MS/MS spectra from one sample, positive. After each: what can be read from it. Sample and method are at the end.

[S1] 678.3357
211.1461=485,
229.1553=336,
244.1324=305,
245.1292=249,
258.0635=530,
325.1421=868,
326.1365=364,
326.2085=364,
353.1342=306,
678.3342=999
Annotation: Unassigned. Elutes at 239 s.

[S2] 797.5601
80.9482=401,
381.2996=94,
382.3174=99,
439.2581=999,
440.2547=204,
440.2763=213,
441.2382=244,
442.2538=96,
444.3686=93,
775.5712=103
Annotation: No annotation. Elutes at 470 s.

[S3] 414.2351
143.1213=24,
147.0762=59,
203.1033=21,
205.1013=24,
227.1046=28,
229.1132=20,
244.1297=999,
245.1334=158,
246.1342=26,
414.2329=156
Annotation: C18H32N5O6+; most likely C18H31N5O6 as [M+H]+. No structure assigned. Class: Polypeptides. Estimated probability 0.97. Elutes at 74 s.
Fragment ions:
147.0762: C5H11N2O3+
244.1297: C10H18N3O4+
414.2329: C18H32N5O6+ precursor
Candidates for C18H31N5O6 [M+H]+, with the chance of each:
CC(N)C(=O)NC(C(=O)N1CCCC1C(=O)NC(CCC(N)=O)C(=O)O)C(C)C (in silico): 6%
CCC(C)C(NC(=O)CN)C(=O)N1CCCC1C(=O)NC(CCC(N)=O)C(=O)O (in silico): 6%
CC(C)CC(NC(=O)CN)C(=O)N1CCCC1C(=O)NC(CCC(N)=O)C(=O)O (in silico): 4%
none of these: 84%

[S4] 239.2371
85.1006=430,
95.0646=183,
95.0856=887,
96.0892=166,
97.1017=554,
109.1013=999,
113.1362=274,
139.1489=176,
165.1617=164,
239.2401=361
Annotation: The ion is C16H31O+. Class: Fatty Acyls. May be an in-source fragment. Estimated probability 1.00. Elutes at 459 s.
Fragment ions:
85.1006: C6H13+
95.0856: C7H11+
97.1017: C7H13+
109.1013: C8H13+
139.1489: C10H19+
165.1617: C12H21+ (C4H10O lost)

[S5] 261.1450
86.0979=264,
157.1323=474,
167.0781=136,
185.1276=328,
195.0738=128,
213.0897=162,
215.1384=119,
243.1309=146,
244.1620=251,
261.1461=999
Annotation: C11H21N2O5+; most likely C11H20N2O5 as [M+H]+. No structure assigned. Class: Carboxylic acids and derivatives. Estimated probability 0.95. Elutes at 77 s.
Fragment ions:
86.0979: C5H12N+
157.1323: C8H17N2O+
185.1276: C9H17N2O2+ (C2H4O3 lost)
195.0738: C9H11N2O3+ (C2H10O2 lost)
215.1384: C10H19N2O3+ (CH2O2 lost)
243.1309: C11H19N2O4+ (H2O lost)
261.1461: C11H21N2O5+ precursor

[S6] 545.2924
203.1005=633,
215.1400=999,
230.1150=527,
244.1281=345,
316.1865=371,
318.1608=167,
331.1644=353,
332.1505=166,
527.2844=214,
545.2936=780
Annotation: C23H41N6O9+; most likely C23H40N6O9 as [M+H]+. No structure assigned. Estimated probability 0.94. Elutes at 89 s.
Fragment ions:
215.1400: C10H19N2O3+
244.1281: C10H18N3O4+
318.1608: C8H24N5O8+
331.1644: C13H23N4O6+
527.2844: C23H39N6O8+ (H2O lost)
545.2936: C23H41N6O9+ precursor
Candidates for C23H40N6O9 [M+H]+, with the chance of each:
CC(C)C(NC(=O)C1CCCN1C(=O)C(NC(=O)C(CCC(N)=O)NC(=O)C(N)C(C)O)C(C)O)C(=O)O (in silico): 11%
CCC(C)C(N)C(=O)NC(C(=O)NC(C(=O)NC(CC(N)=O)C(=O)N1CCCC1C(=O)O)C(C)O)C(C)O: 9%
none of these: 80%

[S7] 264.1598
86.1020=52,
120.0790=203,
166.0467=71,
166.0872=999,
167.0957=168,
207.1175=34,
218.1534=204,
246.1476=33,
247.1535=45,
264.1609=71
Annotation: The ion is C15H22NO3+. Class: Carboxylic acids and derivatives. Estimated probability 1.00. Elutes at 258 s.
Fragment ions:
120.0790: C8H10N+
166.0872: C9H12NO2+ (C6H10O lost)
218.1534: C14H20NO+ (CH2O2 lost)
264.1609: C15H22NO3+ precursor

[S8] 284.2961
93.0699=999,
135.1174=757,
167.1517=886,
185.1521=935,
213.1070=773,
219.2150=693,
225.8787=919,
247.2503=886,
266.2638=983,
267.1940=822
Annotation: No annotation. Elutes at 468 s.

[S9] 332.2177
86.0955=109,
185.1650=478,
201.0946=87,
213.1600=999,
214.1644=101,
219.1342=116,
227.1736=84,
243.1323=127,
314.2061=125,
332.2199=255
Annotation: C15H30N3O5+; most likely C15H29N3O5 as [M+H]+. No structure assigned. Estimated probability 0.97. Elutes at 64 s.
Fragment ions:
86.0955: C5H12N+
185.1650: C10H21N2O+
213.1600: C11H21N2O2+
219.1342: C9H19N2O4+
227.1736: C12H23N2O2+
243.1323: C11H19N2O4+ (C4H11NO lost)
314.2061: C15H28N3O4+ (H2O lost)
332.2199: C15H30N3O5+ precursor
Candidates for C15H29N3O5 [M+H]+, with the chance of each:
Ile-Val-Thr, CCC(C)C(N)C(=O)NC(C(=O)NC(C(=O)O)C(C)O)C(C)C: 6%
Leu-Val-Thr, CC(C)CC(N)C(=O)NC(C(=O)NC(C(=O)O)C(C)O)C(C)C: 6%
none of these: 88%

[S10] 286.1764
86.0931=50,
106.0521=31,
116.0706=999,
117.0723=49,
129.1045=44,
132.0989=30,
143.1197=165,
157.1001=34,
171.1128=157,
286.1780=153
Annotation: C13H24N3O4+; most likely C13H23N3O4 as [M+H]+. No structure assigned. Class: Carboxylic acids and derivatives. Estimated probability 0.94. Elutes at 122 s.
Fragment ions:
116.0706: C5H10NO2+
171.1128: C8H15N2O2+
286.1780: C13H24N3O4+ precursor
Candidates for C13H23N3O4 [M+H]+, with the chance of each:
Gly-Leu-Pro, CC(C)CC(NC(=O)CN)C(=O)N1CCCC1C(=O)O: 26%
Gly-Ile-Pro, CCC(C)C(NC(=O)CN)C(=O)N1CCCC1C(=O)O: 11%
CC(C)CC(N)C(=O)NCC(=O)N1CCCC1C(=O)O: 5%
none of these: 58%

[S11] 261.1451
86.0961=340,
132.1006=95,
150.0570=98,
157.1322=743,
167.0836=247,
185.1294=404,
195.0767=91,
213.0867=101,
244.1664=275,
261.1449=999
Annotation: C11H21N2O5+; most likely C11H20N2O5 as [M+H]+. No structure assigned. Class: Carboxylic acids and derivatives. Estimated probability 0.96. Elutes at 78 s.
Fragment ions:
86.0961: C5H12N+
132.1006: C6H14NO2+
157.1322: C8H17N2O+
185.1294: C9H17N2O2+ (C2H4O3 lost)
195.0767: C9H11N2O3+ (C2H10O2 lost)
213.0867: C9H13N2O4+ (C2H8O lost)
261.1449: C11H21N2O5+ precursor

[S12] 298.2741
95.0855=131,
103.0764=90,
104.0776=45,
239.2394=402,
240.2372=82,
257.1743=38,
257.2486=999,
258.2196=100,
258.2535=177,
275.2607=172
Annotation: The ion is C18H36NO2+. Estimated probability 0.95. Elutes at 460 s.
Fragment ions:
95.0855: C7H11+
103.0764: C5H11O2+
239.2394: C16H31O+ (C2H5NO lost)
257.2486: C16H33O2+ (C2H3N lost)

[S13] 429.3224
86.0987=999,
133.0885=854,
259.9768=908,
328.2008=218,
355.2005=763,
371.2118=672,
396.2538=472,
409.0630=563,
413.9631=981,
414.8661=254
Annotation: Unknown. Elutes at 401 s.

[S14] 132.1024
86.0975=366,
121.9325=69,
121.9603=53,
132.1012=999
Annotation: C6H14NO2+; most likely C6H13NO2 as [M+H]+. No structure assigned. Class: Carboxylic acids and derivatives. Estimated probability 0.92. Elutes at 482 s.
Fragment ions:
86.0975: C5H12N+ (CH2O2 lost)
132.1012: C6H14NO2+ precursor
Candidates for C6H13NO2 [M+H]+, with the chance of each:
Isoleucine, CCC(C)C(N)C(=O)O: 30%
Leucine, CC(C)CC(N)C(=O)O: 5%
none of these: 65%

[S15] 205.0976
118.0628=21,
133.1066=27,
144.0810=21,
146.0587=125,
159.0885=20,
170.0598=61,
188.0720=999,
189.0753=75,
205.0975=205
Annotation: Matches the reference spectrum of Tryptophan. Formula C11H12N2O2, ion [M+H]+, structure c1cccc2[nH]cc(CC(N)C(=O)O)c12. Alternative with the same formula: O=C(O)CNCc1c[nH]c2ccccc12. (Indoles and derivatives). Elutes at 89 s.
Fragment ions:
144.0810: C10H10N+ (CH3NO2 lost)
146.0587: C9H8NO+ (C2H5NO lost)
170.0598: C11H8NO+ (H2O + NH3 lost)
188.0720: C11H10NO2+ (NH3 lost)
205.0975: C11H13N2O2+ precursor

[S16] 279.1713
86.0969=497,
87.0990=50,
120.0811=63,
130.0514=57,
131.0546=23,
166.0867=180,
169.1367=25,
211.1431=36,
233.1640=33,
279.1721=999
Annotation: C15H23N2O3+; most likely C15H22N2O3 as [M+H]+. No structure assigned. Class: Carboxylic acids and derivatives. Estimated probability 0.96. Elutes at 144 s.
Fragment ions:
86.0969: C5H12N+
120.0811: C8H10N+
130.0514: C5H8NO3+
166.0867: C9H12NO2+
211.1431: C11H19N2O2+ (C4H4O lost)
233.1640: C14H21N2O+ (CH2O2 lost)
279.1721: C15H23N2O3+ precursor
Candidates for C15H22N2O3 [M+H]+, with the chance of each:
H-Leu-Phe-OH, CC(C)CC(N)C(=O)NC(Cc1ccccc1)C(=O)O: 14%
H-Ile-Phe, CCC(C)C(N)C(=O)NC(Cc1ccccc1)C(=O)O: 6%
none of these: 80%

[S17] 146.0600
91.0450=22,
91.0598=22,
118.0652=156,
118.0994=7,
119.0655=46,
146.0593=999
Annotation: The ion is C9H8NO+. Estimated probability 0.92. Elutes at 63 s.
Fragment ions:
118.0652: C8H8N+ (CO lost)
146.0593: C9H8NO+ precursor

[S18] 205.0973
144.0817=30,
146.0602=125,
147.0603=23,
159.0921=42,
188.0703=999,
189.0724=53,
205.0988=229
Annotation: Level 2: Tryptophan | C11H12N2O2 | [M+H]+ | NC(Cc1c[nH]c2ccccc12)C(=O)O Could also be O=C(O)CNCc1c[nH]c2ccccc12. Belongs to Indoles and derivatives. Elutes at 88 s.
Fragment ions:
144.0817: C10H10N+ (CH3NO2 lost)
146.0602: C9H8NO+ (C2H5NO lost)
159.0921: C10H11N2+ (CH2O2 lost)
188.0703: C11H10NO2+ (NH3 lost)
205.0988: C11H13N2O2+ precursor

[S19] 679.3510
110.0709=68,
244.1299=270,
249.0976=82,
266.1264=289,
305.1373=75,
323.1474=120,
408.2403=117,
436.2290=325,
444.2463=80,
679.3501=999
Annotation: C29H47N10O9+; most likely C29H46N10O9 as [M+H]+. No structure assigned. Class: Polypeptides. Estimated probability 0.96. Elutes at 94 s.
Fragment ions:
110.0709: C5H8N3+
679.3501: C29H47N10O9+ precursor
Candidates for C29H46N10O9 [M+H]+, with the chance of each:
CC(C)CC(NC(=O)CNC(=O)C(CCC(N)=O)NC(=O)C(N)Cc1cnc[nH]1)C(=O)N1CCCC1C(=O)NC(CCC(N)=O)C(=O)O: 46%
CCC(C)C(NC(=O)CNC(=O)C(CCC(N)=O)NC(=O)C(N)Cc1cnc[nH]1)C(=O)N1CCCC1C(=O)NC(CCC(N)=O)C(=O)O (in silico): 5%
none of these: 49%

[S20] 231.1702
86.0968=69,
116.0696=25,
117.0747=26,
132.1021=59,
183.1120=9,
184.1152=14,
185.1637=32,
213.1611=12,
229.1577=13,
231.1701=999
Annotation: C11H23N2O3+; most likely C11H22N2O3 as [M+H]+. No structure assigned. Class: Carboxylic acids and derivatives. Estimated probability 0.96. Elutes at 82 s.
Fragment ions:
86.0968: C5H12N+
116.0696: C5H10NO2+
132.1021: C6H14NO2+ (C5H9NO lost)
183.1120: C9H15N2O2+ (C2H8O lost)
185.1637: C10H21N2O+ (CH2O2 lost)
213.1611: C11H21N2O2+ (H2O lost)
231.1701: C11H23N2O3+ precursor
Candidates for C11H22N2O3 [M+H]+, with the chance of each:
Valylleucine, CC(C)CC(NC(=O)C(N)C(C)C)C(=O)O: 7%
ValylIsoleucine, CCC(C)C(NC(=O)C(N)C(C)C)C(=O)O: 7%
Leucylvaline, CC(C)CC(N)C(=O)NC(C(=O)O)C(C)C: 5%
CCCCNCC(=O)NC(C(=O)O)C(C)C: 3%
2-(5-aminopentanoylamino)-4-methylpentanoic acid, CC(C)CC(NC(=O)CCCCN)C(=O)O: 3%
none of these: 75%

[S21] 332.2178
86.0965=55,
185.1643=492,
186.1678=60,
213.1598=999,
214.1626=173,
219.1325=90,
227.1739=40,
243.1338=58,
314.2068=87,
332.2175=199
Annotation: C15H30N3O5+; most likely C15H29N3O5 as [M+H]+. No structure assigned. Estimated probability 0.99. Elutes at 62 s.
Fragment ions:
86.0965: C5H12N+
185.1643: C10H21N2O+
213.1598: C11H21N2O2+
219.1325: C9H19N2O4+
243.1338: C11H19N2O4+ (C4H11NO lost)
314.2068: C15H28N3O4+ (H2O lost)
Candidates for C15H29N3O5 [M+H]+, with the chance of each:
Ile-Val-Thr, CCC(C)C(N)C(=O)NC(C(=O)NC(C(=O)O)C(C)O)C(C)C: 6%
Leu-Val-Thr, CC(C)CC(N)C(=O)NC(C(=O)NC(C(=O)O)C(C)O)C(C)C: 6%
none of these: 88%

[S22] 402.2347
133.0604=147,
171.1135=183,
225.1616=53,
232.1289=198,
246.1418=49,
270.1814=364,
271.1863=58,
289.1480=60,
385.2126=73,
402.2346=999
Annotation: C17H32N5O6+; most likely C17H31N5O6 as [M+H]+. No structure assigned. Estimated probability 0.94. Elutes at 93 s.
Fragment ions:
133.0604: C4H9N2O3+
171.1135: C8H15N2O2+
225.1616: C12H21N2O2+
232.1289: C9H18N3O4+
246.1418: C10H20N3O4+
270.1814: C13H24N3O3+
289.1480: C11H21N4O5+
402.2346: C17H32N5O6+ precursor
Candidates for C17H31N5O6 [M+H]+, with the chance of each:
CCC(C)C(N)C(=O)NCC(=O)NC(C(=O)NC(CC(N)=O)C(=O)O)C(C)C (in silico): 7%
CC(C)CC(N)C(=O)NCC(=O)NC(C(=O)NC(CC(N)=O)C(=O)O)C(C)C (in silico): 5%
none of these: 88%

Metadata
Instrument: maXis
Study design: Staphylococcus strains isolated from healthy human skin were cultured and their extracts analysed by LC-MS/MS. The data were used to find non-ribosomal peptides (e.g. lugdunin) by matching spectra to genomes. Some extracts were cleaned with a phospholipid removal kit and others were not.
Run type: medium control
Material: bacterial culture supernatant extract
Setting: healthy human skin isolate
Extract: methanol
Medium: Tryptic Soy Broth
Dataset: Staphylococcus healthy skin isolates
MassIVE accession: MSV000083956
